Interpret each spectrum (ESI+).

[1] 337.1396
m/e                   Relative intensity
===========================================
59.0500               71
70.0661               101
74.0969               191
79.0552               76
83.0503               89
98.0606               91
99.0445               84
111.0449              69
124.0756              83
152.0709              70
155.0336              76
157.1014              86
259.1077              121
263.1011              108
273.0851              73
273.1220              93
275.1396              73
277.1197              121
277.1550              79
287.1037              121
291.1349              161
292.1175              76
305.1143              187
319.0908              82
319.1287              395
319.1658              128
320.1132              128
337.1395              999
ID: Composition C16H21N2O6+; not identified further. RT 110 s.
Possible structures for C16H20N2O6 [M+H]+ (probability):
- Pyriferine C, COc1ccc(C)c(C(=O)C2(C)N=C(O)CCC(N)C(=O)O2)c1O (7%)
- Disuccinimidyl suberate, O=C(CCCCCCC(=O)N1C(=O)CCC1=O)N1C(=O)CCC1=O (3%)
- none of these (90%)
Fragment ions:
- 59.0500 C3H7O+
- 70.0661 C4H8N+
- 74.0969 C4H12N+
- 79.0552 C6H7+
- 83.0503 C5H7O+
- 98.0606 C5H8NO+
- 99.0445 C5H7O2+
- 111.0449 C6H7O2+
- 124.0756 C7H10NO+
- 152.0709 C8H10NO2+
- 155.0336 C7H7O4+
- 157.1014 C12H13+
- 259.1077 C14H15N2O3+ loss of C2H6O3
- 273.1220 C12H19NO6+•
- 275.1396 C15H19N2O3+ loss of CH2O3
- 277.1197 C14H17N2O4+ loss of C2H4O2
- 287.1037 C15H15N2O4+ loss of CH6O2
- 291.1349 C15H19N2O4+ loss of CH2O2
- 292.1175 C15H18NO5+ loss of CH3NO
- 305.1143 C15H17N2O5+ loss of CH4O
- 319.1287 C16H19N2O5+ loss of H2O
- 320.1132 C16H18NO6+ loss of NH3
- 337.1395 C16H21N2O6+ precursor

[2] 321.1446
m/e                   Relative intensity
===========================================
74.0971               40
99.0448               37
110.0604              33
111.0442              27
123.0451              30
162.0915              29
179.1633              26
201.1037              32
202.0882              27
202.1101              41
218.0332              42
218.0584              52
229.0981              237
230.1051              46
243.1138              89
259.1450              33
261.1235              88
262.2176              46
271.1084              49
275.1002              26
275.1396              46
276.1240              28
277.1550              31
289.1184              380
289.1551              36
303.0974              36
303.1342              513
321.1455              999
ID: Composition C16H21N2O5+; not identified further. RT 113 s.
Fragment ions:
- 74.0971 C4H12N+
- 99.0448 C5H7O2+
- 110.0604 C6H8NO+
- 111.0442 C6H7O2+
- 123.0451 C7H7O2+
- 162.0915 C10H12NO+
- 218.0584 C12H10O4+•
- 229.0981 C13H13N2O2+ loss of C3H8O3
- 243.1138 C14H15N2O2+ loss of C2H6O3
- 259.1450 C15H19N2O2+ loss of CH2O3
- 261.1235 C14H17N2O3+ loss of C2H4O2
- 271.1084 C15H15N2O3+ loss of CH6O2
- 275.1396 C15H19N2O3+ loss of CH2O2
- 276.1240 C15H18NO4+ loss of CH3NO
- 277.1550 C15H21N2O3+ loss of CO2
- 289.1184 C15H17N2O4+ loss of CH4O
- 303.1342 C16H19N2O4+ loss of H2O
- 321.1455 C16H21N2O5+ precursor

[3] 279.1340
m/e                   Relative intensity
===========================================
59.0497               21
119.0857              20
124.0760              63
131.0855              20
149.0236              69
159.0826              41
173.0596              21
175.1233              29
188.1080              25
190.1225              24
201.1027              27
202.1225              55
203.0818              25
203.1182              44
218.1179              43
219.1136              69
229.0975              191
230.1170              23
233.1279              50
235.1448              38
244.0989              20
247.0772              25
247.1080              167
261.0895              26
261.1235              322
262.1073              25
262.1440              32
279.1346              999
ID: Composition C14H19N2O4+; not identified further. RT 111 s.
Fragment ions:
- 59.0497 C3H7O+
- 119.0857 C9H11+
- 124.0760 C7H10NO+
- 131.0855 C10H11+
- 149.0236 C8H5O3+
- 173.0596 C11H9O2+
- 175.1233 C11H15N2+
- 188.1080 C12H14NO+ loss of C2H5NO3
- 190.1225 C12H16NO+ loss of C2H3NO3
- 201.1027 C12H13N2O+ loss of C2H6O3
- 202.1225 C13H16NO+ loss of CH3NO3
- 203.0818 C11H11N2O2+ loss of C3H8O2
- 203.1182 C12H15N2O+ loss of C2H4O3
- 218.1179 C13H16NO2+ loss of CH3NO2
- 219.1136 C12H15N2O2+ loss of C2H4O2
- 229.0975 C13H13N2O2+ loss of CH6O2
- 233.1279 C13H17N2O2+ loss of CH2O2
- 235.1448 C13H19N2O2+ loss of CO2
- 247.1080 C13H15N2O3+ loss of CH4O
- 261.1235 C14H17N2O3+ loss of H2O
- 262.1073 C14H16NO4+ loss of NH3
- 279.1346 C14H19N2O4+ precursor

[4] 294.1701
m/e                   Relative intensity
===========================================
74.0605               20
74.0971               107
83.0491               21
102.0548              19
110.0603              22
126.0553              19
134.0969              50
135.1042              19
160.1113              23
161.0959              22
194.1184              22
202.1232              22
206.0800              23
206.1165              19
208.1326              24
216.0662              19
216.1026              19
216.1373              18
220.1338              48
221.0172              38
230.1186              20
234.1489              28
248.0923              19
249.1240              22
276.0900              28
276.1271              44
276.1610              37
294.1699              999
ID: Composition C16H24NO4+; not identified further. RT 109 s.
Fragment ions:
- 74.0605 C3H8NO+
- 74.0971 C4H12N+
- 83.0491 C5H7O+
- 102.0548 C4H8NO2+
- 110.0603 C6H8NO+
- 126.0553 C6H8NO2+
- 134.0969 C9H12N+
- 135.1042 C9H13N+•
- 161.0959 C11H13O+
- 194.1184 C11H16NO2+
- 202.1232 C13H16NO+ loss of C3H8O3
- 208.1326 C12H18NO2+ loss of C4H6O2
- 216.1026 C13H14NO2+ loss of C3H10O2
- 220.1338 C13H18NO2+ loss of C3H6O2
- 230.1186 C14H16NO2+ loss of C2H8O2
- 234.1489 C14H20NO2+ loss of C2H4O2
- 294.1699 C16H24NO4+ precursor

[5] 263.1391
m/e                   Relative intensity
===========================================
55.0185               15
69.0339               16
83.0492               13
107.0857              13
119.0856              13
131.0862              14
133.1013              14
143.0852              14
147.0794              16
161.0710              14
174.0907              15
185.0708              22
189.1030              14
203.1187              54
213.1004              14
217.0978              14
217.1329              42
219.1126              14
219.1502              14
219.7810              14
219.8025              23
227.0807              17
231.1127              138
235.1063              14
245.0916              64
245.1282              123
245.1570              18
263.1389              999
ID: Composition C14H19N2O3+; not identified further. RT 111 s.
Fragment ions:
- 55.0185 C3H3O+
- 69.0339 C4H5O+
- 83.0492 C5H7O+
- 107.0857 C8H11+
- 119.0856 C9H11+
- 131.0862 C10H11+
- 133.1013 C10H13+
- 143.0852 C11H11+
- 161.0710 C9H9N2O+
- 174.0907 C11H12NO+ loss of C3H7NO2
- 185.0708 C11H9N2O+ loss of C3H10O2
- 189.1030 C11H13N2O+ loss of C3H6O2
- 203.1187 C12H15N2O+ loss of C2H4O2
- 217.0978 C12H13N2O2+ loss of C2H6O
- 219.1126 C12H15N2O2+ loss of C2H4O
- 219.1502 C13H19N2O+ loss of CO2
- 231.1127 C13H15N2O2+ loss of CH4O
- 245.1282 C14H17N2O2+ loss of H2O
- 263.1389 C14H19N2O3+ precursor

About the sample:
Source given for the study: environmental samples
Instrument: Q Exactive HF
Preparation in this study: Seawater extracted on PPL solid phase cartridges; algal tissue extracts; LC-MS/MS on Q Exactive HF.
This injection: water position: Mid_water; material: seawater dissolved organic matter; extract: PPL solid phase extraction; setting: kelp forest site 1
Data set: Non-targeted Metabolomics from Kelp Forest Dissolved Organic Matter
Keywords: Dissolved Organic Matter, DOM, Metabolomics, Kelp, Algae
